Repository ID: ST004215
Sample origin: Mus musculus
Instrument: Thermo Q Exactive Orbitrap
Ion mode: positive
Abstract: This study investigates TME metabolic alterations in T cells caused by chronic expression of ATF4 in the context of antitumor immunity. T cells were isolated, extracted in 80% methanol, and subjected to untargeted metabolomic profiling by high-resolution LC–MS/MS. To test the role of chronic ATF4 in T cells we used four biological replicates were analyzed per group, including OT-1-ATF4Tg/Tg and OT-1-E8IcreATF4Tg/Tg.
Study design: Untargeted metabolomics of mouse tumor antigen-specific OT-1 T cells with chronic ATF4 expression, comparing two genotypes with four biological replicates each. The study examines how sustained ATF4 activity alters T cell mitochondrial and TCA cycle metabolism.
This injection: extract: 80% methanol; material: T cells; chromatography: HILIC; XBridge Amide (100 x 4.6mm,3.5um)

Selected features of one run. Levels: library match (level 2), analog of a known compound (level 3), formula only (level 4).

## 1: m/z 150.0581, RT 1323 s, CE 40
56.050/1.00 "C3H6N+";
61.011/0.56 "C2H5S+";
70.065/0.20 "C4H8N+";
87.026/0.11 "C4H7S+";
88.076/0.28;
102.055/0.36 "C4H8NO2+";
104.053/0.98 "C4H10NS+";
132.102/0.75;
133.032/0.70 "C5H9O2S+"
ID: [M+H]+, C5H11NO2S, CSCCC(N)C(=O)O, Methionine [level 2]. Class: Organic acids and derivatives / Carboxylic acids and derivatives.

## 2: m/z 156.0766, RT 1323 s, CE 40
58.065/0.43 "C3H8N+";
81.045/0.22 "C4H5N2+";
86.097/0.15;
97.066/0.10;
110.071/0.23 "C5H8N3+";
138.066/1.00 "C6H8N3O+";
156.077/0.51 "precursor"
ID: Ion C6H10N3O2+, likely [M+H]+ of C6H9N3O2; structure open.

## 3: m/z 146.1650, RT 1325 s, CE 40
57.034/0.04;
58.065/0.04 "C3H8N+";
58.941/0.02;
64.927/0.02;
72.081/1.00 "C4H10N+ (*CCCCN)";
75.092/0.06 "C3H11N2+";
84.081/0.04;
112.112/0.31;
129.139/0.12 "C7H17N2+";
146.165/0.09 "precursor"
ID: Neutral formula C7H19N3 ([M+H]+); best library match spermidine, SMILES C(CCN)CNCCCN. (Organic nitrogen compounds / Organonitrogen compounds)

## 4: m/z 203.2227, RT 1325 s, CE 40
58.065/0.10 "C3H8N+";
72.081/0.11 "C4H10N+";
73.073/0.07;
84.081/0.15 "C5H10N+";
86.096/0.23;
112.112/1.00;
123.081/0.08;
129.138/0.57 "C7H17N2+ (*CCCCNCCCN)"
ID: Spermine, C10H26N4, [M+H]+, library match (level 2). SMILES N(CCCN)CCCCNCCCN. Belongs to Organic nitrogen compounds / Organonitrogen compounds.

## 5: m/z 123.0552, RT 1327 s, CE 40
75.917/0.01;
80.049/0.12 "C5H6N+";
81.045/0.01 "C4H5N2+";
96.044/0.03 "C5H6NO+";
105.070/0.06;
106.073/0.09;
123.055/1.00 "precursor"
ID: Best structure, with high confidence: Nicotinamide, NC(=O)c1cccnc1 (C6H6N2O, [M+H]+). Class: Pyridines and derivatives.
Chance of each structure for C6H6N2O [M+H]+: Nicotinamide, NC(=O)c1cccnc1: 91%; something else: 9%

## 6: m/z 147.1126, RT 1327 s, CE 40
58.065/0.07 "C3H8N+";
72.081/1.00 "C4H10N+";
73.084/0.53;
75.092/0.07 "C3H11N2+";
84.081/0.18 "C5H10N+";
85.084/0.03;
112.112/0.20;
113.115/0.22;
129.138/0.07;
130.086/0.04 "C6H12NO2+";
130.142/0.11
ID: Ion formula C6H15N2O2+; adduct and structure open.

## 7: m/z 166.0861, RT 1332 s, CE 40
103.054/0.05 "C8H7+";
107.049/0.02;
120.081/1.00 "C8H10N+ phenylalanine immonium";
124.087/0.08;
131.050/0.02;
139.123/0.09
ID: Best structure, with high confidence: Phenylalanine, NC(Cc1ccccc1)C(=O)O (C9H11NO2, [M+H]+). Class: Carboxylic acids and derivatives.
Chance of each structure for C9H11NO2 [M+H]+: Phenylalanine, NC(Cc1ccccc1)C(=O)O: 93%; something else: 7%

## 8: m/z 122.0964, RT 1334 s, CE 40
56.050/0.06 "C3H6N+";
57.034/0.02;
79.054/0.04;
80.050/0.04;
104.071/0.12;
105.037/0.04;
105.070/1.00 "C8H9+";
122.096/0.10 "precursor"
ID: Ion formula C8H12N+; adduct and structure open. Class: Benzene and substituted derivatives.

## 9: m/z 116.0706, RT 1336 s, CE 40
58.065/0.04 "C3H8N+";
70.065/1.00 "C4H8N+ pyrrolinium (proline/pyrrolidine immonium)";
98.096/0.02;
116.071/0.27 "precursor"
ID: Best structure, with high confidence: Proline, O=C(O)C1CCCN1 (C5H9NO2, [M+H]+). Class: Carboxylic acids and derivatives.
Chance of each structure for C5H9NO2 [M+H]+: Proline, O=C(O)C1CCCN1: 91%; something else: 9%

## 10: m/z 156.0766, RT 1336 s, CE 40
56.057/0.10;
56.085/0.12;
58.065/0.59 "C3H8N+";
73.076/0.11 "C3H9N2+";
81.045/0.34 "C4H5N2+";
86.097/0.15;
110.071/0.22 "C5H8N3+";
113.033/0.11;
138.066/1.00 "C6H8N3O+";
156.078/0.83 "precursor"
ID: Ion C6H10N3O2+, likely [M+H]+ of C6H9N3O2; structure open.

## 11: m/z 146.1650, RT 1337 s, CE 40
57.034/0.02;
58.065/0.05 "C3H8N+";
72.081/1.00 "C4H10N+ (*CCCCN)";
75.092/0.05 "C3H11N2+";
84.081/0.06;
112.112/0.26;
129.139/0.09 "C7H17N2+";
146.165/0.07 "precursor"
ID: Neutral formula C7H19N3 ([M+H]+); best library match spermidine, SMILES NCCCCNCCCN. Belongs to Organic nitrogen compounds > Organonitrogen compounds.

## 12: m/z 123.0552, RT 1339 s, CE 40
50.927/0.01;
68.047/0.01;
80.049/0.13 "C5H6N+";
95.060/0.01 "C5H7N2+";
96.045/0.03 "C5H6NO+";
105.070/0.08;
106.073/0.08;
123.055/1.00 "precursor"
ID: Best structure, with high confidence: Nicotinamide, NC(=O)c1cccnc1 (C6H6N2O, [M+H]+). Class: Pyridines and derivatives.
Chance of each structure for C6H6N2O [M+H]+: Nicotinamide, NC(=O)c1cccnc1: 91%; something else: 9%

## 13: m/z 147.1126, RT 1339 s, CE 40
58.065/0.06 "C3H8N+";
59.069/0.02;
72.081/1.00 "C4H10N+";
73.084/0.49;
75.092/0.06;
84.081/0.17 "C5H10N+";
85.084/0.02;
112.112/0.15;
113.115/0.18;
129.138/0.06;
130.086/0.04;
130.142/0.09
ID: Ion formula C6H15N2O2+; adduct and structure open.

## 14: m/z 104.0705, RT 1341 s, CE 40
58.065/1.00 "C3H8N+";
62.060/0.07 "C2H8NO+";
74.020/0.03;
86.096/0.08;
87.044/0.14 "C4H7O2+";
104.071/0.21 "precursor"
ID: Ion C4H10NO2+, likely [M+H]+ of C4H9NO2; structure open. Class: Carboxylic acids and derivatives.
Chance of each structure for C4H9NO2 [M+H]+: Dimethylglycine, CN(C)CC(=O)O: 11%; N-Ethylglycine, CCNCC(=O)O: 3%; 2-aminobutyric acid, CCC(N)C(=O)O: 3%; something else: 83%

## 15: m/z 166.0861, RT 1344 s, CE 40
103.054/0.05 "C8H7+";
120.081/1.00 "C8H10N+";
124.087/0.11;
131.049/0.03 "C9H7O+";
139.123/0.04;
166.086/0.03 "precursor"
ID: [M+H]+, C9H11NO2, NC(Cc1ccccc1)C(=O)O, Phenylalanine [level 2] Isomers are not excluded.

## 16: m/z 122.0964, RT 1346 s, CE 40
56.050/0.05 "C3H6N+";
57.034/0.02;
79.054/0.02;
80.050/0.03;
104.071/0.08;
105.037/0.05;
105.070/1.00 "C8H9+";
106.073/0.02;
122.096/0.11 "precursor"
ID: Ion formula C8H12N+; adduct and structure open. Class: Benzene and substituted derivatives.

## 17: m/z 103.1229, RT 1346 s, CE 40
58.065/0.45 "C3H8N+";
60.044/0.09;
86.096/1.00 "C5H12N+";
87.044/0.09
ID: Ion C5H15N2+, likely [M+H]+ of C5H14N2; structure open. Class: Organonitrogen compounds.
Chance of each structure for C5H14N2 [M+H]+: Dimethylaminopropylamine, CN(C)CCCN: 34%; N'-ethylpropane-1,3-diamine, CCNCCCN: 4%; Cadaverine, NCCCCCN: 3%; something else: 59%

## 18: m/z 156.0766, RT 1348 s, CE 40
58.065/0.36 "C3H8N+";
81.045/0.15 "C4H5N2+";
86.096/0.17;
110.071/0.13 "C5H8N3+";
110.096/0.11;
138.066/1.00 "C6H8N3O+";
156.078/0.52 "precursor"
ID: Ion C6H10N3O2+, likely [M+H]+ of C6H9N3O2; structure open.

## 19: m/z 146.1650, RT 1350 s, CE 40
57.034/0.02;
58.065/0.07 "C3H8N+";
72.081/1.00 "C4H10N+ (*CCCCN)";
75.092/0.05 "C3H11N2+";
84.081/0.06;
112.112/0.26;
129.139/0.10 "C7H17N2+";
146.165/0.05 "precursor"
ID: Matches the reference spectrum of spermidine. Formula C7H19N3, ion [M+H]+, structure NCCCCNCCCN. A positional isomer or stereoisomer could give the same spectrum. Compound class: Organic nitrogen compounds / Organonitrogen compounds.

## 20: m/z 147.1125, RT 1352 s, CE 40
58.065/0.06 "C3H8N+";
72.081/1.00 "C4H10N+";
73.084/0.49;
75.092/0.06 "C3H11N2+";
76.095/0.03;
84.081/0.14 "C5H10N+";
85.084/0.03;
112.112/0.18;
113.115/0.25;
129.139/0.06;
130.086/0.04;
130.142/0.10
ID: Ion formula C6H15N2O2+; adduct and structure open.

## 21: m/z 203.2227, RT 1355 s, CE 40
56.062/0.05;
58.065/0.12 "C3H8N+";
72.081/0.05 "C4H10N+";
84.081/0.14 "C5H10N+";
86.096/0.14;
87.099/0.06;
89.906/0.05;
112.112/1.00;
121.851/0.05;
129.139/0.53 "C7H17N2+ (*CCCCNCCCN)"
ID: [M+H]+ of Spermine (C10H26N4); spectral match. NCCCNCCCCNCCCN Regioisomers cannot be ruled out by MS2. (Organonitrogen compounds)

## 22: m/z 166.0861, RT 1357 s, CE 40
103.054/0.04 "C8H7+";
120.081/1.00 "C8H10N+ phenylalanine immonium";
124.087/0.12;
131.049/0.02;
139.123/0.04;
166.086/0.02 "precursor"
ID: Best structure, with high confidence: Phenylalanine, NC(Cc1ccccc1)C(=O)O (C9H11NO2, [M+H]+).
Chance of each structure for C9H11NO2 [M+H]+: Phenylalanine, NC(Cc1ccccc1)C(=O)O: 93%; something else: 7%

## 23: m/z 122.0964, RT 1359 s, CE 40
56.050/0.04 "C3H6N+";
57.034/0.03;
79.054/0.02;
80.049/0.03;
104.071/0.08;
105.037/0.04;
105.070/1.00 "C8H9+";
122.096/0.09 "precursor"
ID: Ion formula C8H12N+; adduct and structure open. Class: Benzene and substituted derivatives.

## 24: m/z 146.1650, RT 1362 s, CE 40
58.065/0.03 "C3H8N+";
72.081/1.00 "C4H10N+ (*CCCCN)";
75.092/0.06 "C3H11N2+";
84.081/0.03;
112.112/0.24;
114.859/0.02;
129.139/0.09 "C7H17N2+";
146.165/0.07 "precursor"
ID: [M+H]+ of spermidine (C7H19N3); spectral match. NCCCNCCCCN

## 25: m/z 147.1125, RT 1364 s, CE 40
58.065/0.07 "C3H8N+";
59.069/0.02;
72.081/1.00 "C4H10N+";
73.084/0.47;
75.092/0.05 "C3H11N2+";
76.095/0.02;
84.081/0.17 "C5H10N+";
85.084/0.03;
112.112/0.15;
113.115/0.23;
129.139/0.05;
130.086/0.04 "C6H12NO2+";
130.142/0.08
ID: Ion formula C6H15N2O2+; adduct and structure open.

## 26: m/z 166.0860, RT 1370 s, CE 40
103.054/0.05 "C8H7+";
120.081/1.00 "C8H10N+";
124.087/0.09;
131.049/0.02 "C9H7O+";
139.123/0.07;
166.085/0.02 "precursor"
ID: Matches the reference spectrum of Phenylalanine. Formula C9H11NO2, ion [M+H]+, structure NC(Cc1ccccc1)C(=O)O. Regioisomers cannot be ruled out by MS2. Class: Organic acids and derivatives > Carboxylic acids and derivatives.

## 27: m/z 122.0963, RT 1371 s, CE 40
56.050/0.05 "C3H6N+";
80.049/0.03;
104.070/0.08;
105.037/0.04;
105.070/1.00 "C8H9+";
122.096/0.10 "precursor"
ID: Ion formula C8H12N+; adduct and structure open. Class: Benzene and substituted derivatives.

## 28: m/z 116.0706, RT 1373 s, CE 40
58.065/0.06 "C3H8N+";
70.065/1.00 "C4H8N+ pyrrolinium (proline/pyrrolidine immonium)";
71.068/0.02;
116.071/0.35 "precursor"
ID: Best structure, with high confidence: Proline, O=C(O)C1CCCN1 (C5H9NO2, [M+H]+). Class: Carboxylic acids and derivatives.
Chance of each structure for C5H9NO2 [M+H]+: Proline, O=C(O)C1CCCN1: 92%; something else: 8%

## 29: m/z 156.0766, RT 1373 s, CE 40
56.990/0.08;
58.065/0.45 "C3H8N+";
63.971/0.08;
81.045/0.27 "C4H5N2+";
86.096/0.11;
138.066/1.00 "C6H8N3O+";
156.077/0.57 "precursor"
ID: Ion C6H10N3O2+, likely [M+H]+ of C6H9N3O2; structure open.
